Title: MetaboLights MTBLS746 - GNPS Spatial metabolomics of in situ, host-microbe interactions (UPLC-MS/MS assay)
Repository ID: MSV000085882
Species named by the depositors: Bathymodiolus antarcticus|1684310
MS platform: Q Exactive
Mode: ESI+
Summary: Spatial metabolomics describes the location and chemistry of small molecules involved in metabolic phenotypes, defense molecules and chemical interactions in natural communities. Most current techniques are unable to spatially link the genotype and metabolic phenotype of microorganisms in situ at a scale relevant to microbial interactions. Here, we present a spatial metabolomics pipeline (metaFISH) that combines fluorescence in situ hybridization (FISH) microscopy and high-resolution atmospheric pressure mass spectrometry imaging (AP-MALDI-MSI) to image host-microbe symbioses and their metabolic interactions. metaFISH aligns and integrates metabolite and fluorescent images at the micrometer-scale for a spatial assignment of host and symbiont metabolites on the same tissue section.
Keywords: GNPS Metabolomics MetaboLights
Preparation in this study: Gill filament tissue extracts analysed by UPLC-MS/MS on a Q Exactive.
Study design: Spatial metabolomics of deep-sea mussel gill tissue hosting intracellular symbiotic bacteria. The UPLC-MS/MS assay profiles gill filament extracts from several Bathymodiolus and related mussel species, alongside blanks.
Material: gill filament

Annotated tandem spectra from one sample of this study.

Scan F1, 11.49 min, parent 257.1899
peakList = [(57.0706, 1, "C4H9+"), (67.0549, 1, "C5H7+ (C13H18O lost)"), (80.9484, 16), (81.0705, 2, "C6H9+ (C12H16O lost)"), (82.9455, 6), (85.0653, 1, "C5H9O+ (C13H16 lost)"), (95.0860, 2, "C7H11+ (C11H14O lost)"), (109.1015, 2, "C8H13+ (C10H12O lost)"), (117.0703, 2, "C9H9+ (C9H16O lost)"), (129.0700, 16, "C10H9+ (C8H16O lost)"), (131.0856, 4, "C10H11+ (C8H14O lost)"), (140.9034, 1), (141.0698, 3, "C11H9+ (C7H16O lost)"), (143.0856, 2, "C11H11+ (C7H14O lost)"), (145.1012, 9, "C11H13+ (C7H12O lost)"), (155.0855, 3, "C12H11+ (C6H14O lost)"), (157.1013, 5, "C12H13+ (C6H12O lost)"), (159.0804, 1, "C11H11O+ (C7H14 lost)"), (159.1168, 3, "C12H15+ (C6H10O lost)"), (169.1012, 7, "C13H13+ (C5H12O lost)"), (171.1168, 6, "C13H15+ (C5H10O lost)"), (173.0961, 4, "C12H13O+ (C6H12 lost)"), (173.1325, 5, "C13H17+ (C5H8O lost)"), (183.1169, 12, "C14H15+ (C4H10O lost)"), (185.1324, 4, "C14H17+ (C4H8O lost)"), (187.1119, 2, "C13H15O+ (C5H10 lost)"), (187.1482, 3, "C14H19+ (C4H6O lost)"), (197.1325, 6, "C15H17+ (C3H8O lost)"), (201.1274, 8, "C14H17O+ (C4H8 lost)"), (211.1486, 2, "C16H19+ (C2H6O lost)"), (213.1637, 13, "C16H21+ (C2H4O lost)"), (215.1429, 2, "C15H19O+ (C3H6 lost)"), (215.1792, 2, "C16H23+ (C2H2O lost)"), (229.1952, 2, "C17H25+ (CO lost)"), (239.1793, 21, "C18H23+ (H2O lost)"), (257.1898, 100, "C18H25O+ (precursor)")]
Result: Composition C18H25O+; not identified further.

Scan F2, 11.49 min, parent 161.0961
peakList = [(66.9927, 1), (67.0549, 1), (79.0548, 1), (81.0705, 1, "C6H9+ (C5H4O lost)"), (91.0547, 16, "C7H7+ (C4H6O lost)"), (93.0703, 1, "C7H9+ (C4H4O lost)"), (105.0703, 7, "C8H9+ (C3H4O lost)"), (117.0701, 19, "C9H9+ (C2H4O lost)"), (119.0857, 11, "C9H11+ (C2H2O lost)"), (133.0648, 29, "C9H9O+ (C2H4 lost)"), (133.1012, 8, "C10H13+ (CO lost)"), (143.0855, 4, "C11H11+ (H2O lost)"), (161.0961, 100, "C11H13O+ (precursor)")]
Result: Composition C11H13O+; not identified further.

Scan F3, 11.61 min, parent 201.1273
peakList = [(55.0550, 1), (57.0707, 1, "C4H9+ (C10H8O lost)"), (67.0550, 1, "C5H7+ (C9H10O lost)"), (71.0498, 1), (80.9484, 2), (81.0704, 1, "C6H9+ (C8H8O lost)"), (82.9455, 4), (83.0496, 1), (85.0652, 1), (91.0546, 1), (95.0860, 1), (97.0651, 1), (105.0703, 1, "C8H9+ (C6H8O lost)"), (107.0494, 1), (107.0858, 1), (109.1016, 1), (114.0553, 1), (117.0702, 8, "C9H9+ (C5H8O lost)"), (119.0858, 1, "C9H11+ (C5H6O lost)"), (129.0700, 2, "C10H9+ (C4H8O lost)"), (131.0856, 11, "C10H11+ (C4H6O lost)"), (133.0648, 1), (137.0960, 1), (141.0698, 4, "C11H9+ (C3H8O lost)"), (145.0650, 2, "C10H9O+ (C4H8 lost)"), (145.1012, 5, "C11H13+ (C3H4O lost)"), (155.0854, 3, "C12H11+ (C2H6O lost)"), (157.1012, 27, "C12H13+ (C2H4O lost)"), (159.0805, 2, "C11H11O+ (C3H6 lost)"), (159.1168, 4, "C12H15+ (C2H2O lost)"), (173.0962, 1), (173.1326, 6, "C13H17+ (CO lost)"), (183.1169, 15, "C14H15+ (H2O lost)"), (201.1274, 100, "C14H17O+ (precursor)")]
Result: Composition C14H17O+; not identified further.

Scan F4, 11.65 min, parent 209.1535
peakList = [(57.0707, 6, "C4H9+ (C9H12O2 lost)"), (67.0550, 29, "C5H7+ (C8H14O2 lost)"), (69.0707, 12, "C5H9+ (C8H12O2 lost)"), (71.0499, 7, "C4H7O+ (C9H14O lost)"), (79.0549, 11, "C6H7+ (C7H14O2 lost)"), (80.9485, 7), (81.0706, 53, "C6H9+ (C7H12O2 lost)"), (83.0498, 6, "C5H7O+ (C8H14O lost)"), (83.0862, 10, "C6H11+ (C7H10O2 lost)"), (85.0655, 8, "C5H9O+ (C8H12O lost)"), (93.0706, 33, "C7H9+ (C6H12O2 lost)"), (95.0862, 76, "C7H11+ (C6H10O2 lost)"), (97.0654, 10, "C6H9O+ (C7H12O lost)"), (97.1019, 7, "C7H13+ (C6H8O2 lost)"), (107.0861, 57, "C8H11+ (C5H10O2 lost)"), (109.1017, 39, "C8H13+ (C5H8O2 lost)"), (111.0810, 6, "C7H11O+ (C6H10O lost)"), (119.0859, 6, "C9H11+ (C4H10O2 lost)"), (121.0652, 6, "C8H9O+ (C5H12O lost)"), (121.1016, 28), (125.0965, 9, "C8H13O+ (C5H8O lost)"), (131.0859, 16, "C10H11+ (C3H10O2 lost)"), (135.0807, 20, "C9H11O+ (C4H10O lost)"), (135.1171, 20, "C10H15+ (C3H6O2 lost)"), (145.1015, 7, "C11H13+ (C2H8O2 lost)"), (147.1171, 12, "C11H15+ (C2H6O2 lost)"), (149.0963, 18, "C10H13O+ (C3H8O lost)"), (149.1328, 89, "C11H17+ (C2H4O2 lost)"), (153.0914, 7, "C9H13O2+ (C4H8 lost)"), (163.1121, 7, "C11H15O+ (C2H6O lost)"), (163.1484, 21, "C12H19+ (CH2O2 lost)"), (173.1328, 35, "C13H17+ (2 H2O lost)"), (191.1068, 6), (191.1433, 46, "C13H19O+ (H2O lost)"), (191.1798, 12), (209.1539, 100, "C13H21O2+ (precursor)")]
Result: Composition C13H21O2+; not identified further.

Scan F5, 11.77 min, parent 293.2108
peakList = [(67.0549, 20, "C5H7+"), (71.0498, 100, "C4H7O+"), (79.0548, 15, "C6H7+"), (81.0704, 28, "C6H9+"), (91.0547, 14, "C7H7+"), (93.0703, 23, "C7H9+"), (95.0860, 19, "C7H11+ (C11H18O3 lost)"), (97.0652, 12, "C6H9O+ (C12H20O2 lost)"), (99.0808, 26, "C6H11O+ (C12H18O2 lost)"), (101.0601, 12, "C5H9O2+ (C13H20O lost)"), (105.0702, 26, "C8H9+ (C10H20O3 lost)"), (107.0859, 15, "C8H11+ (C10H18O3 lost)"), (109.1015, 11, "C8H13+ (C10H16O3 lost)"), (117.0701, 11, "C9H9+ (C9H20O3 lost)"), (119.0857, 29, "C9H11+ (C9H18O3 lost)"), (121.1013, 29), (123.0806, 40, "C8H11O+ (C10H18O2 lost)"), (125.0962, 13, "C8H13O+ (C10H16O2 lost)"), (131.0856, 22, "C10H11+ (C8H18O3 lost)"), (133.1012, 22, "C10H13+ (C8H16O3 lost)"), (135.1168, 13, "C10H15+ (C8H14O3 lost)"), (145.1011, 31, "C11H13+ (C7H16O3 lost)"), (147.1167, 24, "C11H15+ (C7H14O3 lost)"), (159.1168, 15, "C12H15+ (C6H14O3 lost)"), (161.1324, 17, "C12H17+ (C6H12O3 lost)"), (163.1116, 15, "C11H15O+ (C7H14O2 lost)"), (171.1167, 85), (173.1324, 24, "C13H17+ (C5H12O3 lost)"), (183.1168, 12), (187.1480, 29, "C14H19+ (C4H10O3 lost)"), (189.1273, 32, "C13H17O+ (C5H12O2 lost)"), (191.1429, 22, "C13H19O+ (C5H10O2 lost)"), (205.1585, 17, "C14H21O+ (C4H8O2 lost)"), (239.1791, 16, "C18H23+ (3 H2O lost)"), (257.1896, 14), (275.2001, 17)]
Result: Composition C18H29O3+; not identified further.

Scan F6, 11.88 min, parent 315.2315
peakList = [(57.0707, 8, "C4H9+"), (67.0549, 9, "C5H7+"), (71.0498, 10, "C4H7O+"), (80.9484, 10), (81.0704, 11, "C6H9+"), (85.1017, 14, "C6H13+"), (93.0704, 8, "C7H9+"), (95.0860, 10, "C7H11+"), (105.0702, 9, "C8H9+"), (113.0963, 19, "C7H13O+"), (117.0701, 19, "C9H9+ (C12H22O2 lost)"), (129.0699, 14, "C10H9+ (C11H22O2 lost)"), (131.0855, 24, "C10H11+ (C11H20O2 lost)"), (143.0855, 14, "C11H11+ (C10H20O2 lost)"), (145.1011, 12, "C11H13+ (C10H18O2 lost)"), (155.0854, 9, "C12H11+ (C9H20O2 lost)"), (155.1429, 18, "C10H19O+ (C11H12O lost)"), (157.1012, 14, "C12H13+ (C9H18O2 lost)"), (159.1168, 8, "C12H15+ (C9H16O2 lost)"), (169.1011, 19, "C13H13+ (C8H18O2 lost)"), (171.1167, 15, "C13H15+ (C8H16O2 lost)"), (181.1011, 8), (185.0960, 13, "C13H13O+ (C8H18O lost)"), (185.1324, 14, "C14H17+ (C7H14O2 lost)"), (187.1116, 32, "C13H15O+ (C8H16O lost)"), (195.1168, 10), (199.1116, 22, "C14H15O+ (C7H16O lost)"), (201.1635, 8, "C15H21+ (C6H10O2 lost)"), (213.1272, 13, "C15H17O+ (C6H14O lost)"), (227.1427, 9, "C16H19O+ (C5H12O lost)"), (253.1948, 12, "C19H25+ (C2H6O2 lost)"), (255.2103, 14), (269.2261, 8, "C20H29+ (CH2O2 lost)"), (279.2104, 12), (297.2209, 26), (315.2313, 100, "C21H31O2+ (precursor)")]
Result: Composition C21H31O2+; not identified further.
Chance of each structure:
  CCCCCC(O)C=CC1=CCC2CC(=CCCCC(=O)O)CC12 as [M+H-H2O]+, p=0.22
  Carboprostacyclin, CCCCCC(O)C=CC1C(O)CC2CC(=CCCCC(=O)O)CC21 as [M+H-2H2O]+, p=0.03
  none of these, p=0.75

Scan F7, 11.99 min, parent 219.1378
peakList = [(57.0706, 4, "C4H9+ (C10H10O2 lost)"), (67.0549, 7, "C5H7+ (C9H12O2 lost)"), (79.0547, 5, "C6H7+ (C8H12O2 lost)"), (81.0704, 9, "C6H9+ (C8H10O2 lost)"), (91.0547, 22, "C7H7+ (C7H12O2 lost)"), (93.0704, 7, "C7H9+ (C7H10O2 lost)"), (95.0496, 4, "C6H7O+ (C8H12O lost)"), (95.0861, 6, "C7H11+ (C7H8O2 lost)"), (105.0703, 11, "C8H9+ (C6H10O2 lost)"), (107.0859, 7, "C8H11+ (C6H8O2 lost)"), (117.0701, 15, "C9H9+ (C5H10O2 lost)"), (119.0858, 12, "C9H11+ (C5H8O2 lost)"), (121.0650, 5, "C8H9O+ (C6H10O lost)"), (121.1015, 11), (123.0806, 9, "C8H11O+ (C6H8O lost)"), (129.0698, 3, "C10H9+ (C4H10O2 lost)"), (131.0856, 18, "C10H11+ (C4H8O2 lost)"), (135.0804, 14, "C9H11O+ (C5H8O lost)"), (135.1167, 8, "C10H15+ (C4H4O2 lost)"), (141.0003, 7), (141.0698, 11, "C11H9+ (C3H10O2 lost)"), (145.1011, 7, "C11H13+ (C3H6O2 lost)"), (149.1324, 5, "C11H17+ (C3H2O2 lost)"), (155.0854, 5, "C12H11+ (C2H8O2 lost)"), (157.1011, 17, "C12H13+ (C2H6O2 lost)"), (159.1168, 27, "C12H15+ (C2H4O2 lost)"), (163.0753, 7, "C10H11O2+ (C4H8 lost)"), (163.1482, 5, "C12H19+ (C2O2 lost)"), (164.0831, 5, "C10H12O2+•"), (173.0962, 7, "C12H13O+ (C2H6O lost)"), (173.1325, 24, "C13H17+ (CH2O2 lost)"), (177.0910, 27, "C11H13O2+ (C3H6 lost)"), (183.1168, 28, "C14H15+ (2 H2O lost)"), (201.1273, 39, "C14H17O+ (H2O lost)"), (201.1636, 4), (219.1379, 100, "C14H19O2+ (precursor)")]
Result: Composition C14H19O2+; not identified further.

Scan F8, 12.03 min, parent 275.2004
peakList = [(57.0707, 8, "C4H9+"), (67.0550, 17, "C5H7+"), (81.0705, 13, "C6H9+ (C12H18O2 lost)"), (85.1017, 12, "C6H13+ (C12H14O2 lost)"), (91.0547, 25, "C7H7+ (C11H20O2 lost)"), (93.0703, 10, "C7H9+ (C11H18O2 lost)"), (95.0860, 29, "C7H11+ (C11H16O2 lost)"), (105.0702, 14, "C8H9+ (C10H18O2 lost)"), (107.0859, 10, "C8H11+ (C10H16O2 lost)"), (113.0963, 13, "C7H13O+ (C11H14O lost)"), (117.0701, 11, "C9H9+ (C9H18O2 lost)"), (119.0857, 38, "C9H11+ (C9H16O2 lost)"), (121.1013, 11), (123.0806, 49, "C8H11O+ (C10H16O lost)"), (131.0855, 15, "C10H11+ (C8H16O2 lost)"), (133.1012, 48, "C10H13+ (C8H14O2 lost)"), (143.0855, 9, "C11H11+ (C7H16O2 lost)"), (145.1011, 17, "C11H13+ (C7H14O2 lost)"), (147.0804, 16, "C10H11O+ (C8H16O lost)"), (147.1167, 18, "C11H15+ (C7H12O2 lost)"), (151.1117, 14, "C10H15O+ (C8H12O lost)"), (159.1168, 9, "C12H15+ (C6H12O2 lost)"), (161.0960, 31, "C11H13O+ (C7H14O lost)"), (161.1324, 12, "C12H17+ (C6H10O2 lost)"), (163.1116, 9, "C11H15O+ (C7H12O lost)"), (169.1011, 9), (173.1324, 13, "C13H17+ (C5H10O2 lost)"), (179.1065, 19, "C11H15O2+ (C7H12 lost)"), (183.1167, 13), (187.1118, 10, "C13H15O+ (C5H12O lost)"), (201.1273, 9, "C14H17O+ (C4H10O lost)"), (213.1847, 14), (215.1792, 21, "C16H23+ (C2H4O2 lost)"), (239.1793, 12, "C18H23+ (2 H2O lost)"), (257.1898, 21, "C18H25O+ (H2O lost)"), (275.2003, 100, "C18H27O2+ (precursor)")]
Result: Composition C18H27O2+; not identified further.

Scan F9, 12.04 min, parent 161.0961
peakList = [(67.0549, 1), (79.0548, 1), (81.0704, 1), (90.9481, 1), (91.0547, 10, "C7H7+ (C4H6O lost)"), (93.0704, 1), (105.0702, 7, "C8H9+ (C3H4O lost)"), (117.0701, 11, "C9H9+ (C2H4O lost)"), (119.0857, 12, "C9H11+ (C2H2O lost)"), (133.0649, 31, "C9H9O+ (C2H4 lost)"), (133.1013, 7, "C10H13+ (CO lost)"), (143.0856, 4, "C11H11+ (H2O lost)"), (161.0961, 100, "C11H13O+ (precursor)")]
Result: Composition C11H13O+; not identified further. Co-elutes with F8, which gives this ion as a fragment: possibly formed in the source.

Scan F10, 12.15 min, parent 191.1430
peakList = [(55.0187, 2, "C3H3O+ (C10H16 lost)"), (55.0550, 6, "C4H7+ (C9H12O lost)"), (57.0707, 6, "C4H9+ (C9H10O lost)"), (67.0549, 8, "C5H7+ (C8H12O lost)"), (69.0342, 3, "C4H5O+ (C9H14 lost)"), (69.0706, 3, "C5H9+ (C8H10O lost)"), (79.0548, 24, "C6H7+ (C7H12O lost)"), (81.0704, 5, "C6H9+ (C7H10O lost)"), (83.0861, 5, "C6H11+ (C7H8O lost)"), (85.1017, 7, "C6H13+ (C7H6O lost)"), (91.0547, 5, "C7H7+ (C6H12O lost)"), (93.0703, 11, "C7H9+ (C6H10O lost)"), (95.0495, 6, "C6H7O+ (C7H12 lost)"), (95.0859, 5, "C7H11+ (C6H8O lost)"), (105.0702, 3, "C8H9+ (C5H10O lost)"), (107.0494, 21, "C7H7O+ (C6H12 lost)"), (107.0858, 8, "C8H11+ (C5H8O lost)"), (109.0650, 1, "C7H9O+ (C6H10 lost)"), (109.1014, 6, "C8H13+ (C5H6O lost)"), (113.0963, 2, "C7H13O+ (C6H6 lost)"), (117.0701, 6, "C9H9+ (C4H10O lost)"), (119.0857, 2, "C9H11+ (C4H8O lost)"), (121.0649, 35, "C8H9O+ (C5H10 lost)"), (121.1013, 7), (131.0855, 6, "C10H11+ (C3H8O lost)"), (135.0804, 4, "C9H11O+ (C4H8 lost)"), (135.1168, 3, "C10H15+ (C3H4O lost)"), (145.1011, 2, "C11H13+ (C2H6O lost)"), (149.0232, 2), (149.0448, 2), (149.0960, 2, "C10H13O+ (C3H6 lost)"), (149.1324, 2, "C11H17+ (C2H2O lost)"), (163.1480, 2, "C12H19+ (CO lost)"), (167.0553, 6), (173.1324, 3, "C13H17+ (H2O lost)"), (191.1429, 100, "C13H19O+ (precursor)")]
Result: Composition C13H19O+; not identified further.

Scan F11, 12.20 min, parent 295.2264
peakList = [(57.0343, 5, "C3H5O+"), (67.0549, 9, "C5H7+"), (69.0705, 5, "C5H9+"), (71.0498, 9, "C4H7O+"), (79.0548, 9, "C6H7+"), (81.0705, 15, "C6H9+"), (83.0861, 5, "C6H11+"), (85.0654, 3), (91.0547, 2), (93.0704, 18, "C7H9+"), (95.0860, 18, "C7H11+"), (97.1017, 3), (99.0445, 3), (99.0809, 3), (105.0703, 4), (107.0859, 32, "C8H11+ (C10H20O3 lost)"), (109.0651, 3), (109.1015, 10, "C8H13+ (C10H18O3 lost)"), (111.0808, 5, "C7H11O+ (C11H20O2 lost)"), (119.0858, 8, "C9H11+ (C9H20O3 lost)"), (121.1014, 38), (123.0807, 3), (123.1170, 3), (125.0963, 4), (133.1012, 8, "C10H13+ (C8H18O3 lost)"), (135.1168, 13, "C10H15+ (C8H16O3 lost)"), (145.1012, 2), (147.1168, 6, "C11H15+ (C7H16O3 lost)"), (149.1324, 5, "C11H17+ (C7H14O3 lost)"), (159.1167, 3), (161.1325, 3), (189.1637, 5, "C14H21+ (C4H10O3 lost)"), (203.1794, 3), (207.1743, 85, "C14H23O+ (C4H8O2 lost)"), (221.1898, 100, "C15H25O+ (C3H6O2 lost)"), (277.2160, 14, "C18H29O2+ (H2O lost)")]
Result: Composition C18H31O3+; not identified further.

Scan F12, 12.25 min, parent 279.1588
peakList = [(55.0550, 3), (57.0707, 4), (67.0549, 34, "C5H7+"), (69.0706, 7, "C5H9+"), (79.0548, 4), (81.0704, 65, "C6H9+ (C10H14O4 lost)"), (83.0861, 5, "C6H11+ (C10H12O4 lost)"), (93.0703, 6, "C7H9+ (C9H14O4 lost)"), (94.0737, 2), (95.0859, 100, "C7H11+ (C9H12O4 lost)"), (97.1016, 3), (105.0702, 3), (106.0735, 2), (107.0858, 5, "C8H11+ (C8H12O4 lost)"), (109.1014, 69, "C8H13+ (C8H10O4 lost)"), (119.0857, 4, "C9H11+ (C7H12O4 lost)"), (120.0890, 2), (121.1013, 6), (123.1169, 21, "C9H15+ (C7H8O4 lost)"), (131.0856, 2), (133.1012, 5, "C10H13+ (C6H10O4 lost)"), (134.1045, 3), (135.1167, 5, "C10H15+ (C6H8O4 lost)"), (137.1324, 5, "C10H17+ (C6H6O4 lost)"), (147.1167, 4, "C11H15+ (C5H8O4 lost)"), (149.0233, 25, "C8H5O3+ (C8H18O lost)"), (149.1324, 3), (161.1324, 3), (162.0993, 2), (173.1331, 2), (195.1291, 2), (261.2228, 2)]
Result: Ion C16H23O4+, likely [M+H]+ of C16H22O4; structure open.
